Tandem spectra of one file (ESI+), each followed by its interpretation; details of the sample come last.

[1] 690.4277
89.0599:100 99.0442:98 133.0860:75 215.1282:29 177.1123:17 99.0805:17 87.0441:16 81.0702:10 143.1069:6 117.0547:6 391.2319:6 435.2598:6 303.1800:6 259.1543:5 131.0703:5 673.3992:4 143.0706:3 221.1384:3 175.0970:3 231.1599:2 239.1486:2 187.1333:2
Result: C31H64NO15+; most likely C31H60O15 as [M+NH4]+. No structure assigned. Likely class: Organooxygen compounds. RT = 6.9 min.
Possible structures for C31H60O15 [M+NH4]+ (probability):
- C#CCOCCOCCOCCOCCOCCOCCOCCOCCOCCOCCOCCOCCOCCOCCO: 19%
- C=CC(=O)OCCOCCOCCOCCOCCOCCOCCOCCOCCOCCOCCOCCOCCOCC: 6%
- other: 75%
Fragment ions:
- m/z 81.0702 C6H9+
- m/z 87.0441 C4H7O2+
- m/z 89.0599 C4H9O2+
- m/z 99.0442 C5H7O2+
- m/z 99.0805 C6H11O+
- m/z 117.0547 C5H9O3+
- m/z 131.0703 C6H11O3+
- m/z 133.0860 C6H13O3+
- m/z 143.1069 C8H15O2+
- m/z 177.1123 C8H17O4+
- m/z 215.1282 C11H19O4+
- m/z 259.1543 C13H23O5+
- m/z 303.1800 C15H27O6+
- m/z 673.3992 C31H61O15+ loss of NH3

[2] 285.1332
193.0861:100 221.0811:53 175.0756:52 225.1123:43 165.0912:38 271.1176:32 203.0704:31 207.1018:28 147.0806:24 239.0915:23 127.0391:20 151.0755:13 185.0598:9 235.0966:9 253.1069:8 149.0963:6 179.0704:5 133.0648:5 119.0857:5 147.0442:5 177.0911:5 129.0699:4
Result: C14H21O6+; most likely C14H20O6 as [M+H]+. No structure assigned. RT = 7.0 min.
Fragment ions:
- m/z 119.0857 C9H11+ loss of C5H10O6
- m/z 127.0391 C6H7O3+ loss of C8H14O3
- m/z 133.0648 C9H9O+ loss of C5H12O5
- m/z 147.0442 C9H7O2+ loss of C5H14O4
- m/z 147.0806 C10H11O+ loss of C4H10O5
- m/z 149.0963 C10H13O+ loss of C4H8O5
- m/z 151.0755 C9H11O2+ loss of C5H10O4
- m/z 165.0912 C10H13O2+ loss of C4H8O4
- m/z 175.0756 C11H11O2+ loss of C3H10O4
- m/z 177.0911 C11H13O2+ loss of C3H8O4
- m/z 179.0704 C10H11O3+ loss of C4H10O3
- m/z 185.0598 C12H9O2+ loss of C2H12O4
- m/z 193.0861 C11H13O3+ loss of C3H8O3
- m/z 203.0704 C12H11O3+ loss of C2H10O3
- m/z 207.1018 C12H15O3+ loss of C2H6O3
- m/z 221.0811 C12H13O4+ loss of C2H8O2
- m/z 225.1123 C12H17O4+ loss of C2H4O2
- m/z 235.0966 C13H15O4+ loss of CH6O2
- m/z 239.0915 C12H15O5+ loss of C2H6O
- m/z 253.1069 C13H17O5+ loss of CH4O
- m/z 271.1176 C13H19O6+ loss of CH2

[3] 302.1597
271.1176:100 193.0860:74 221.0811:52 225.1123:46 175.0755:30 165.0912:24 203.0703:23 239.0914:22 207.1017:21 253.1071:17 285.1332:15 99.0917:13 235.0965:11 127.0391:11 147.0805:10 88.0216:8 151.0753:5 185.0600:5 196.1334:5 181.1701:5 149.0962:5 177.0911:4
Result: C14H24NO6+; most likely C14H20O6 as [M+NH4]+. No structure assigned. RT = 7.0 min.
Fragment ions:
- m/z 127.0391 C6H7O3+ loss of C8H17NO3
- m/z 147.0805 C10H11O+ loss of C4H13NO5
- m/z 149.0962 C10H13O+ loss of C4H11NO5
- m/z 151.0753 C9H11O2+ loss of C5H13NO4
- m/z 165.0912 C10H13O2+ loss of C4H11NO4
- m/z 175.0755 C11H11O2+ loss of C3H13NO4
- m/z 185.0600 C12H9O2+ loss of C2H15NO4
- m/z 193.0860 C11H13O3+ loss of C3H11NO3
- m/z 196.1334 C11H18NO2+ loss of C3H6O4
- m/z 203.0703 C12H11O3+ loss of C2H13NO3
- m/z 207.1017 C12H15O3+ loss of C2H9NO3
- m/z 221.0811 C12H13O4+ loss of C2H11NO2
- m/z 225.1123 C12H17O4+ loss of C2H7NO2
- m/z 235.0965 C13H15O4+ loss of CH9NO2
- m/z 239.0914 C12H15O5+ loss of C2H9NO
- m/z 253.1071 C13H17O5+ loss of CH7NO
- m/z 271.1176 C13H19O6+ loss of CH5N
- m/z 285.1332 C14H21O6+ loss of NH3

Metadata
Source given for the study: environmental samples
Acquired on: Q Exactive
Extract: solid-phase extraction (PPL)
Material: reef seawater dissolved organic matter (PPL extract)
Setting: coral reef, Moorea
Data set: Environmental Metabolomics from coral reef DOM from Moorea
